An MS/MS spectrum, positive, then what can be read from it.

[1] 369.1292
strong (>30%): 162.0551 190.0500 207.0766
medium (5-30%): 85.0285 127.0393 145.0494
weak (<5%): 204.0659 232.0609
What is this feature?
C16H21N2O8+; most likely C16H20N2O8 as [M+H]+. No structure assigned. Eluted at 157 s.
Assigned peaks: 85.0285: C4H5O2+ | 127.0393: C6H7O3+ | 145.0494: C6H9O4+ | 162.0551: C9H8NO2+ | 190.0500: C10H8NO3+ | 204.0659: C11H10NO3+ | 207.0766: C10H11N2O3+

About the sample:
Sample origin: Arabidopsis thaliana
Acquired on: Q Exactive
This injection: genotype: tt4-2 mutant expressing kava SPS1
Study: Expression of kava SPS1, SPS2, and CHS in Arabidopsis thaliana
